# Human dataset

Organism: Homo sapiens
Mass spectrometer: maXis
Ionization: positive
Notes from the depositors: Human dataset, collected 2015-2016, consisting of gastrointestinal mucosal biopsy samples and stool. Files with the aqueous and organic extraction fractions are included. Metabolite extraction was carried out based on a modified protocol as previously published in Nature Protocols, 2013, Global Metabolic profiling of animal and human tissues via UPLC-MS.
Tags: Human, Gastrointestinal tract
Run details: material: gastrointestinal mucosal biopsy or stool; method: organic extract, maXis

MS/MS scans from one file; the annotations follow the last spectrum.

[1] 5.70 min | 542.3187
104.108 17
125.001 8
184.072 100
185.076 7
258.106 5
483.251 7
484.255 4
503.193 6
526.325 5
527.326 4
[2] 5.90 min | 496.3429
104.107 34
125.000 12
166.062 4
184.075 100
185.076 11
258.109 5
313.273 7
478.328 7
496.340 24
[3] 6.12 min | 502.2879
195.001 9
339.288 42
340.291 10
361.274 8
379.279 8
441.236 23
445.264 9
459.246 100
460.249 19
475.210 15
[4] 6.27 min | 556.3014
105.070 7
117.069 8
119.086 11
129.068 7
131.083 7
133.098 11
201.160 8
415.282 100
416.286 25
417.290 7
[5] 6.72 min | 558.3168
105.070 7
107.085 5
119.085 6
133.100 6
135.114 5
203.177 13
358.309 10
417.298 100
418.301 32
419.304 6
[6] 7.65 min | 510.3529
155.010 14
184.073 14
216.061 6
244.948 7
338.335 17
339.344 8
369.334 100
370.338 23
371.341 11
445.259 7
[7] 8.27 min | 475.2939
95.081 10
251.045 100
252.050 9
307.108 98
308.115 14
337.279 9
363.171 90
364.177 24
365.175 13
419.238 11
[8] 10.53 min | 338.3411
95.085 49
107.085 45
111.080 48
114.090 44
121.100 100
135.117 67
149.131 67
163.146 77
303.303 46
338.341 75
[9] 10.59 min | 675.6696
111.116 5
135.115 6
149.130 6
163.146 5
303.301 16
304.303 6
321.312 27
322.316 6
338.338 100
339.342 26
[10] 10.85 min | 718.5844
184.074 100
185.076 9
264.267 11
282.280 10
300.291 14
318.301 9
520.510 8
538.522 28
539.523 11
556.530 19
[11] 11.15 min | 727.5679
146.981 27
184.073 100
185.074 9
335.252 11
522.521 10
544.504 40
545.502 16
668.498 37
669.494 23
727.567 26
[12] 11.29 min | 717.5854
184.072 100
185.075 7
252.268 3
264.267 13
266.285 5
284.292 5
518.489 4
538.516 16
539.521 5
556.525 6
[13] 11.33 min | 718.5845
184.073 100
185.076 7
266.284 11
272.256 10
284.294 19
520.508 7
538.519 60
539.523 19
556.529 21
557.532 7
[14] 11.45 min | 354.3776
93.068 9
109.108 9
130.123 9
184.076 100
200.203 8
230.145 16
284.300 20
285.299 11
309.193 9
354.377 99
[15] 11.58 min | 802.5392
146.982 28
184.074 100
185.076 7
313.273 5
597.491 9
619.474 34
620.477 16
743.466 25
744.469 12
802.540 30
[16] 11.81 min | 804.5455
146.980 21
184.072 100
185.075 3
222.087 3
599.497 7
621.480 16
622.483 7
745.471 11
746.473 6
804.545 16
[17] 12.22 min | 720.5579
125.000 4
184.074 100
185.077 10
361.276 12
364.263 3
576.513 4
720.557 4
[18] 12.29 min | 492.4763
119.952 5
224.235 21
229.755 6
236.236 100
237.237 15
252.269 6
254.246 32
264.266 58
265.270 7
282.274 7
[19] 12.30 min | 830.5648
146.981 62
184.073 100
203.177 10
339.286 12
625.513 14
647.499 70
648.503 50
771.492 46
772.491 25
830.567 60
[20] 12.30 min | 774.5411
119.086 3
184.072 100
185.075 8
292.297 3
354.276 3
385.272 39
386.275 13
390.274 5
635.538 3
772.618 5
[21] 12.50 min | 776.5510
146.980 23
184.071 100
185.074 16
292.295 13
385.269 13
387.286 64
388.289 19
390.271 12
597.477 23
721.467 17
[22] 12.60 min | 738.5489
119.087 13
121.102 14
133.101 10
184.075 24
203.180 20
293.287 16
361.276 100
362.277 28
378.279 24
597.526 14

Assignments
1 (542.3187): Composition C26H50NNaO7P+; not identified further. Another ion of the same compound would help confirm this.
Peaks: 104.108 C5H14NO+
2 (496.3429): [M+H]+ of LPC 16:0, C24H50NO7P; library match, given at the level the spectrum supports. The spectrum gives chain length, not branching or attachment site. Class: lysophosphatidylcholine.
Peaks: 104.107 C5H14NO+; 125.000 C2H6O4P+; 166.062 C5H13NO3P+; 258.109 C8H21NO6P+; 313.273 C19H37O3+; 478.328 C24H49NO6P+; 496.340 C24H51NO7P+ (precursor)
3 (502.2879): Composition C23H46NNaO7P+; not identified further. Class: Glycerophospholipids. Estimated probability 1.00.
Peaks: 195.001 C3H9NaO6P+; 379.279 C21H40NaO4+; 441.236 C21H39NaO6P+; 445.264 C21H43NaO6P+; 459.246 C21H41NaO7P+
4 (556.3014): Composition C28H47NO8P+; not identified further. Class: Glycerophospholipids.
Peaks: 105.070 C8H9+; 117.069 C9H9+; 119.086 C9H11+; 129.068 C10H9+; 415.282 C26H39O4+
5 (558.3168): Ion C28H49NO8P+, likely [M+H]+ of C28H48NO8P; structure open. Class: Glycerophospholipids. Estimated probability 0.96.
Peaks: 105.070 C8H9+; 107.085 C8H11+; 119.085 C9H11+; 133.100 C10H13+; 358.309 C24H40NO+; 417.298 C26H41O4+
6 (510.3529): Composition C25H53NO7P+; not identified further. Estimated probability 0.97.
Peaks: 155.010 C3H8O5P+; 216.061 C5H15NO6P+; 369.334 C23H45O3+
7 (475.2939): Ion C28H44O4P+, likely [M+H]+ of C28H43O4P; structure open. Class: Organic phosphoric acids and derivatives.
Chance of each structure for C28H43O4P [M+H]+: bis(2,4-ditert-butylphenyl) hydrogen phosphate, CC(C)(C)c1ccc(OP(=O)(O)Oc2ccc(C(C)(C)C)cc2C(C)(C)C)c(C(C)(C)C)c1: 0.58; something else: 0.42
Peaks: 251.045 C12H12O4P+; 307.108 C16H20O4P+; 363.171 C20H28O4P+
8 (338.3411): Ion C22H44NO+, likely [M+H]+ of C22H43NO; structure open. Class: Fatty Acyls. Estimated probability 0.96.
Peaks: 95.085 C7H11+; 107.085 C8H11+; 111.080 C7H11O+; 114.090 C6H12NO+; 121.100 C9H13+; 135.117 C10H15+; 149.131 C11H17+; 303.303 C22H39+; 338.341 C22H44NO+ (precursor)
9 (675.6696): Composition C44H87N2O2+; not identified further. Class: Fatty Acyls. Estimated probability 0.99.
Peaks: 111.116 C8H15+; 135.115 C10H15+; 163.146 C12H19+; 321.312 C22H41O+; 338.338 C22H44NO+
10 (718.5844): Level 4: C40H79NO9 | [M+H]+.
Peaks: 264.267 C18H34N+; 282.280 C18H36NO+; 318.301 C18H40NO3+; 520.510 C34H66NO2+; 538.522 C34H68NO3+; 556.530 C34H70NO4+
11 (727.5679): Composition C39H81N2NaO6P+; not identified further. Estimated probability 0.92.
Peaks: 146.981 C2H5NaO4P+; 522.521 C34H68NO2+; 668.498 C36H72NNaO6P+; 669.494 C35H71N2NaO6P+; 727.567 C39H81N2NaO6P+ (precursor)
12 (717.5854): [M+H]+ of SM 35:1;O2, C40H81N2O6P (rule-based lipid annotation). Sum composition; the individual chains are not resolved.
Peaks: 264.267 C18H34N+; 266.285 C18H36N+; 284.292 C18H38NO+; 538.516 C34H68NO3+
13 (718.5845): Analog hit: HexCer 34:0;O2 | [M+H]+ | delta +15.9949 | +O. (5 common, 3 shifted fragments) Likely C40H79NO9, observed as [M+H]+. Most simply an extra oxygen (hydroxylated or oxidized form), position undetermined. The link is tentative.
Peaks: 266.284 C18H36N+; 272.256 C16H34NO2+; 284.294 C18H38NO+; 520.508 C34H66NO2+; 538.519 C34H68NO3+
14 (354.3776): Unknown.
15 (802.5392): Composition C44H78NNaO8P+; not identified further. Class: Glycerophospholipids. Estimated probability 0.94.
Peaks: 146.982 C2H5NaO4P+; 313.273 C19H37O3+; 619.474 C41H63O4+; 743.466 C41H69NaO8P+; 802.540 C44H78NNaO8P+ (precursor)
16 (804.5455): Composition C44H80NNaO8P+; not identified further. Class: Glycerophospholipids.
Peaks: 146.980 C2H5NaO4P+; 745.471 C41H71NaO8P+; 746.473 C40H70NNaO8P+; 804.545 C44H80NNaO8P+ (precursor)
17 (720.5579): [M+H]+ of PC 31:0, C39H78NO8P.
Peaks: 125.000 C2H6O4P+; 720.557 C39H79NO8P+ (precursor)
18 (492.4763): Cer 32:1;O2, C32H63NO3, [M+H-H2O]+; ceramide by its class-specific fragments.
Peaks: 224.235 C15H30N+; 236.236 C16H30N+; 252.269 C17H34N+; 254.246 C16H32NO+; 264.266 C18H34N+
19 (830.5648): Composition C46H82NNaO8P+; not identified further. Class: Glycerophospholipids.
Peaks: 146.981 C2H5NaO4P+; 648.503 C37H72NNaO4P+; 771.492 C43H73NaO8P+; 772.491 C42H72NNaO8P+; 830.567 C46H82NNaO8P+ (precursor)
20 (774.5411): Composition C45H77NO7P+; not identified further. Class: Glycerophospholipids. Estimated probability 0.99.
Peaks: 390.274 C20H41NO4P+
21 (776.5510): Composition C45H79NO7P+; not identified further. Class: Glycerophospholipids. Estimated probability 0.92.
Peaks: 387.286 C25H39O3+
22 (738.5489): Composition C40H77NNaO9+; not identified further. Class: Sphingolipids. Another ion of the same compound would help confirm this. Estimated probability 0.94.
Peaks: 121.102 C9H13+; 133.101 C10H13+; 203.180 C15H23+; 378.279 C26H36NO+
